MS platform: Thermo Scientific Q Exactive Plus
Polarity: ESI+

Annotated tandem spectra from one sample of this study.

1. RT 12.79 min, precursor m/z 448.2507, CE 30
m/z: 448.2514, y: 1.000, ann: C25H38NO4S+ precursor; m/z: 132.0112, y: 0.492, ann: C4H6NO2S+; m/z: 59.0496, y: 0.238, ann: C3H7O+
m/z: 119.0855, y: 0.152, ann: C9H11+; m/z: 101.0598, y: 0.123, ann: C5H9O2+; m/z: 116.0703, y: 0.107, ann: C5H10NO2+
m/z: 86.0061, y: 0.100, ann: C3H4NS+; m/z: 93.0697, y: 0.096, ann: C7H9+; m/z: 105.0697, y: 0.087, ann: C8H9+
m/z: 79.0545, y: 0.087, ann: C6H7+; m/z: 67.0547, y: 0.087, ann: C5H7+; m/z: 91.0542, y: 0.082, ann: C7H7+
m/z: 192.0324, y: 0.074, ann: C6H10NO4S+; m/z: 81.0701, y: 0.071, ann: C6H9+; m/z: 88.0393, y: 0.067, ann: C3H6NO2+
m/z: 402.2450, y: 0.064, ann: C24H36NO2S+; m/z: 388.2289, y: 0.062, ann: C23H34NO2S+; m/z: 95.0855, y: 0.059, ann: C7H11+
m/z: 117.0697, y: 0.055, ann: C9H9+; m/z: 131.0853, y: 0.052, ann: C10H11+; m/z: 117.0909, y: 0.046, ann: C6H13O2+
m/z: 115.0753, y: 0.046, ann: C6H11O2+
Annotation: Formula only (level 4): C25H37NO4S, [M+H]+.

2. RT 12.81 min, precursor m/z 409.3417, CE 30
m/z: 84.0809, y: 1.000, ann: C5H10N+; m/z: 409.3421, y: 0.397, ann: C24H45N2O3+ precursor; m/z: 130.0862, y: 0.110, ann: C6H12NO2+
m/z: 147.1127, y: 0.058, ann: C6H15N2O2+; m/z: 346.3109, y: 0.044, ann: C23H40NO+
Annotation: Likely formula C24H44N2O3 ([M+H]+, ion C24H45N2O3+). Class: Carboxylic acids and derivatives. Estimated probability 0.99.

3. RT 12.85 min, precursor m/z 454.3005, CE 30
m/z: 101.0597, y: 1.000, ann: C5H9O2+; m/z: 454.3009, y: 0.070, ann: C21H44NO9+ precursor; m/z: 87.0442, y: 0.063, ann: C4H7O2+
m/z: 59.0498, y: 0.043, ann: C3H7O+
Annotation: Best formula C21H40O9 as [M+NH4]+; not identified further.

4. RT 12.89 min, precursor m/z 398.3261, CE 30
m/z: 85.0285, y: 1.000, ann: C4H5O2+; m/z: 398.3260, y: 0.723, ann: C23H44NO4+ precursor; m/z: 60.0813, y: 0.102, ann: C3H10N+
Annotation: The ion is C23H44NO4+. Estimated probability 1.00.

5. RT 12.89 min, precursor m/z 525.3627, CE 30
m/z: 101.0596, y: 1.000, ann: C5H9O2+; m/z: 87.0441, y: 0.696, ann: C4H7O2+; m/z: 115.0752, y: 0.577, ann: C6H11O2+
m/z: 59.0497, y: 0.358, ann: C3H7O+; m/z: 97.0647, y: 0.108, ann: C6H9O+; m/z: 57.0340, y: 0.084, ann: C3H5O+
m/z: 117.0909, y: 0.066, ann: C6H13O2+; m/z: 89.0598, y: 0.056, ann: C4H9O2+; m/z: 203.1274, y: 0.048, ann: C10H19O4+
Annotation: The ion is C26H53O10+. Estimated probability 0.92.
Candidates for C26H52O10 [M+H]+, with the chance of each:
  CC(=O)OCCCOCCCOCCCOCCCOCCCOCCCOCCCOCCCO (0.14)
  none of these (0.86)

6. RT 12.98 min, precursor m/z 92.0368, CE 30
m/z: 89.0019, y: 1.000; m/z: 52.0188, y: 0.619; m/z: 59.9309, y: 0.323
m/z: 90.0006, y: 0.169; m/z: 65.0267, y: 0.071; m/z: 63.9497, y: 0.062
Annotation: No confident match or formula.

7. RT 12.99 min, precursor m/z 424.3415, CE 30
m/z: 85.0286, y: 1.000, ann: C4H5O2+; m/z: 424.3421, y: 0.865, ann: C25H46NO4+ precursor; m/z: 60.0814, y: 0.145, ann: C3H10N+
m/z: 69.0704, y: 0.073, ann: C5H9+; m/z: 83.0857, y: 0.051, ann: C6H11+
Annotation: The ion is C25H46NO4+. Estimated probability 1.00.

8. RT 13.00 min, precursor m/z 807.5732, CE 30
m/z: 415.2817, y: 1.000, ann: C24H40NaO4+; m/z: 416.2853, y: 0.187; m/z: 433.2923, y: 0.141, ann: C24H42NaO5+
m/z: 59.0498, y: 0.059, ann: C3H7O+; m/z: 456.3088, y: 0.051
Annotation: The ion is C48H80NaO8+. Estimated probability 0.94.

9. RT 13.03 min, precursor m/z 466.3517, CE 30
m/z: 395.2948, y: 1.000, ann: C27H39O2+; m/z: 413.3047, y: 0.507, ann: C27H41O3+; m/z: 466.3513, y: 0.216, ann: C27H48NO5+ precursor
m/z: 59.0497, y: 0.137; m/z: 396.2987, y: 0.134; m/z: 101.0599, y: 0.102
m/z: 414.3094, y: 0.083; m/z: 145.1012, y: 0.081, ann: C11H13+; m/z: 159.1170, y: 0.072, ann: C12H15+
m/z: 213.1633, y: 0.066, ann: C16H21+; m/z: 107.0856, y: 0.062, ann: C8H11+; m/z: 95.0854, y: 0.058, ann: C7H11+
m/z: 81.0702, y: 0.052, ann: C6H9+; m/z: 253.1954, y: 0.050, ann: C19H25+; m/z: 199.1485, y: 0.050, ann: C15H19+
m/z: 239.1798, y: 0.046, ann: C18H23+; m/z: 377.2830, y: 0.044, ann: C27H37O+; m/z: 119.0856, y: 0.043, ann: C9H11+
m/z: 147.1168, y: 0.042, ann: C11H15+; m/z: 105.0699, y: 0.041, ann: C8H9+
Annotation: Level 3: related to the [M+NH4]+ ion of trihydroxycholestanoic acid, CC(CCCC(C)C1CCC2C3C(O)CC4CC(O)CCC4(C)C3CC(O)C12C)C(=O)O, with -H2 (-2.0157 Da). Ion C27H48NO5+, neutral C27H44O5. Probably two fewer hydrogens (one more ring or double bond); the site is not known. The link is tentative.

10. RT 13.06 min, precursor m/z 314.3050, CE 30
m/z: 314.3051, y: 1.000, ann: C19H40NO2+ precursor; m/z: 284.2946, y: 0.202, ann: C18H38NO+; m/z: 296.2947, y: 0.160, ann: C19H38NO+
m/z: 60.0450, y: 0.091, ann: C2H6NO+; m/z: 268.2995, y: 0.064, ann: C18H38N+; m/z: 95.0854, y: 0.049, ann: C7H11+
m/z: 56.0501, y: 0.047, ann: C3H6N+; m/z: 57.0705, y: 0.046, ann: C4H9+; m/z: 71.0859, y: 0.044, ann: C5H11+
m/z: 81.0701, y: 0.034, ann: C6H9+; m/z: 69.0703, y: 0.030, ann: C5H9+; m/z: 83.0857, y: 0.028, ann: C6H11+
m/z: 97.1011, y: 0.028, ann: C7H13+; m/z: 86.0601, y: 0.026, ann: C4H8NO+; m/z: 109.1012, y: 0.025, ann: C8H13+
m/z: 278.2838, y: 0.024, ann: C19H36N+; m/z: 67.0547, y: 0.023, ann: C5H7+; m/z: 85.1013, y: 0.019, ann: C6H13+
m/z: 55.0548, y: 0.017, ann: C4H7+; m/z: 285.2981, y: 0.013; m/z: 70.0656, y: 0.013, ann: C4H8N+
m/z: 297.2994, y: 0.012
Annotation: The ion is C19H40NO2+. Estimated probability 1.00.
Candidates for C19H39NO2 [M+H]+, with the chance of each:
  2-amino-1-hydroxynonadecan-3-one, CCCCCCCCCCCCCCCCC(=O)C(N)CO (0.10)
  none of these (0.90)

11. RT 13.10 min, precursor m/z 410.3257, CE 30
m/z: 199.1690, y: 1.000, ann: C12H23O2+; m/z: 357.2783, y: 0.450, ann: C24H37O2+; m/z: 84.0809, y: 0.203
m/z: 71.0859, y: 0.074, ann: C5H11+; m/z: 200.1724, y: 0.055; m/z: 339.2679, y: 0.046, ann: C24H35O+
m/z: 393.2841, y: 0.045; m/z: 85.1013, y: 0.043, ann: C6H13+
Annotation: The ion is C24H44NO4+. Estimated probability 0.93.

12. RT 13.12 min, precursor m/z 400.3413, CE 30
m/z: 85.0285, y: 1.000, ann: C4H5O2+; m/z: 400.3413, y: 0.555, ann: C23H46NO4+ precursor; m/z: 60.0813, y: 0.107, ann: C3H10N+
Annotation: The ion is C23H46NO4+. Estimated probability 1.00.

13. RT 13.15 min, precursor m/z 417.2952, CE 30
m/z: 145.0608, y: 1.000, ann: C5H9N2O3+; m/z: 312.2534, y: 0.715, ann: C18H34NO3+; m/z: 106.0499, y: 0.699, ann: C3H8NO3+
m/z: 399.2850, y: 0.683, ann: C21H39N2O5+; m/z: 237.2213, y: 0.245, ann: C16H29O+; m/z: 60.0450, y: 0.192, ann: C2H6NO+
m/z: 116.0342, y: 0.182, ann: C4H6NO3+; m/z: 163.0713, y: 0.125, ann: C5H11N2O4+; m/z: 266.2476, y: 0.104, ann: C17H32NO+
m/z: 381.2750, y: 0.093, ann: C21H37N2O4+; m/z: 400.2882, y: 0.088; m/z: 284.2582, y: 0.085, ann: C17H34NO2+
m/z: 313.2570, y: 0.082; m/z: 83.0858, y: 0.077, ann: C6H11+; m/z: 119.0855, y: 0.068, ann: C9H11+
m/z: 97.1011, y: 0.061, ann: C7H13+; m/z: 69.0704, y: 0.058, ann: C5H9+; m/z: 120.0889, y: 0.049
m/z: 88.0394, y: 0.049, ann: C3H6NO2+; m/z: 81.0702, y: 0.046, ann: C6H9+
Annotation: Likely formula C21H40N2O6 ([M+H]+, ion C21H41N2O6+). Estimated probability 0.99.
Candidates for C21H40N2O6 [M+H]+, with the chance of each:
  CCCCCCCCCCCCCC(O)CC(=O)NCC(=O)NC(CO)C(=O)O (in silico) (0.15)
  CC(C)CCCCCCCCCCC(O)CC(=O)NCC(=O)NC(CO)C(=O)O (in silico) (0.06)
  none of these (0.79)

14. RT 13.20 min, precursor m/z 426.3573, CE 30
m/z: 85.0286, y: 1.000, ann: C4H5O2+; m/z: 426.3576, y: 0.712, ann: C25H48NO4+ precursor; m/z: 60.0814, y: 0.118, ann: C3H10N+
Annotation: The ion is C25H48NO4+. Class: Fatty Acyls. Estimated probability 1.00.

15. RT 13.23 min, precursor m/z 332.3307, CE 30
m/z: 332.3312, y: 1.000, ann: C23H42N+ precursor; m/z: 91.0542, y: 0.430, ann: C7H7+; m/z: 240.2685, y: 0.198, ann: C16H34N+
m/z: 58.0657, y: 0.144, ann: C3H8N+; m/z: 95.0854, y: 0.022, ann: C7H11+; m/z: 98.9842, y: 0.018
m/z: 57.0705, y: 0.017, ann: C4H9+
Annotation: The ion is C23H42N+. Estimated probability 1.00.

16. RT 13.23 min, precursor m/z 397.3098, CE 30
m/z: 397.3097, y: 1.000, ann: C27H41O2+ precursor; m/z: 145.1011, y: 0.102, ann: C11H13+; m/z: 159.1168, y: 0.092, ann: C12H15+
m/z: 95.0854, y: 0.086, ann: C7H11+; m/z: 213.1636, y: 0.084, ann: C16H21+; m/z: 107.0854, y: 0.082, ann: C8H11+
m/z: 81.0701, y: 0.076, ann: C6H9+; m/z: 119.0854, y: 0.071, ann: C9H11+; m/z: 133.1010, y: 0.069
m/z: 147.1167, y: 0.068, ann: C11H15+; m/z: 105.0698, y: 0.064, ann: C8H9+; m/z: 227.1794, y: 0.063, ann: C17H23+
m/z: 97.1011, y: 0.060, ann: C7H13+; m/z: 93.0698, y: 0.059, ann: C7H9+; m/z: 109.1011, y: 0.057, ann: C8H13+
m/z: 241.1952, y: 0.054, ann: C18H25+; m/z: 161.1325, y: 0.053, ann: C12H17+; m/z: 173.1326, y: 0.051, ann: C13H17+
m/z: 121.1011, y: 0.048, ann: C9H13+; m/z: 255.2103, y: 0.047, ann: C19H27+; m/z: 199.1477, y: 0.042, ann: C15H19+
m/z: 131.0854, y: 0.041, ann: C10H11+
Annotation: The ion is C27H41O2+. Estimated probability 1.00.

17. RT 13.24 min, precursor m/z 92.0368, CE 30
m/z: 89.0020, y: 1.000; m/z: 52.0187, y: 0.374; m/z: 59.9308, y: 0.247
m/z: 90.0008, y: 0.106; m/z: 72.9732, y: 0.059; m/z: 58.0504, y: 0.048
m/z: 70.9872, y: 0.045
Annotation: Not annotated.

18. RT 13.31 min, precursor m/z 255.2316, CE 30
m/z: 69.0704, y: 1.000, ann: C5H9+; m/z: 83.0857, y: 0.867, ann: C6H11+; m/z: 57.0705, y: 0.812, ann: C4H9+
m/z: 219.2107, y: 0.677, ann: C16H27+; m/z: 71.0860, y: 0.633, ann: C5H11+; m/z: 97.1012, y: 0.607, ann: C7H13+
m/z: 81.0701, y: 0.537, ann: C6H9+; m/z: 95.0854, y: 0.513, ann: C7H11+; m/z: 135.1167, y: 0.503, ann: C10H15+
m/z: 149.1324, y: 0.411; m/z: 55.0548, y: 0.390, ann: C4H7+; m/z: 121.1010, y: 0.386, ann: C9H13+
m/z: 237.2211, y: 0.368, ann: C16H29O+; m/z: 93.0698, y: 0.342, ann: C7H9+; m/z: 107.0854, y: 0.337, ann: C8H11+
m/z: 97.0648, y: 0.329, ann: C6H9O+; m/z: 163.1481, y: 0.327; m/z: 85.1013, y: 0.321, ann: C6H13+
m/z: 109.1011, y: 0.315, ann: C8H13+; m/z: 125.0960, y: 0.272, ann: C8H13O+; m/z: 111.0804, y: 0.231, ann: C7H11O+
m/z: 139.1116, y: 0.227, ann: C9H15O+
Annotation: The ion is C16H31O2+. Class: Fatty Acyls. Estimated probability 1.00.

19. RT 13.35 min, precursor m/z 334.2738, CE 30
m/z: 334.2746, y: 1.000, ann: C21H36NO2+ precursor; m/z: 165.1275, y: 0.776, ann: C11H17O+; m/z: 68.0793, y: 0.404
m/z: 72.0447, y: 0.307, ann: C3H6NO+; m/z: 236.2012, y: 0.283, ann: C15H26NO+; m/z: 81.0701, y: 0.147, ann: C6H9+
m/z: 212.1641, y: 0.132, ann: C12H22NO2+; m/z: 107.0853, y: 0.097, ann: C8H11+; m/z: 114.0911, y: 0.094, ann: C6H12NO+
m/z: 95.0855, y: 0.090, ann: C7H11+; m/z: 89.0602, y: 0.083; m/z: 271.2069, y: 0.075
m/z: 316.2666, y: 0.070; m/z: 71.0861, y: 0.069, ann: C5H11+; m/z: 328.8203, y: 0.069
m/z: 109.1011, y: 0.067, ann: C8H13+; m/z: 165.1804, y: 0.067; m/z: 129.0997, y: 0.064
m/z: 158.0146, y: 0.063; m/z: 105.0705, y: 0.056, ann: C8H9+
Annotation: The ion is C21H36NO2+. Estimated probability 0.92.

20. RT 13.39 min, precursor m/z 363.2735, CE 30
m/z: 199.1692, y: 1.000, ann: C12H23O2+; m/z: 213.1850, y: 0.713, ann: C13H25O2+; m/z: 71.0860, y: 0.263, ann: C5H11+
m/z: 85.1013, y: 0.182, ann: C6H13+; m/z: 57.0705, y: 0.133, ann: C4H9+; m/z: 133.0858, y: 0.127
m/z: 89.0598, y: 0.116, ann: C4H9O2+; m/z: 68.0612, y: 0.074; m/z: 200.1726, y: 0.052
m/z: 73.0290, y: 0.049, ann: C3H5O2+; m/z: 214.1891, y: 0.040
Annotation: Likely formula C19H38O6 ([M+H]+, ion C19H39O6+). Estimated probability 0.91.
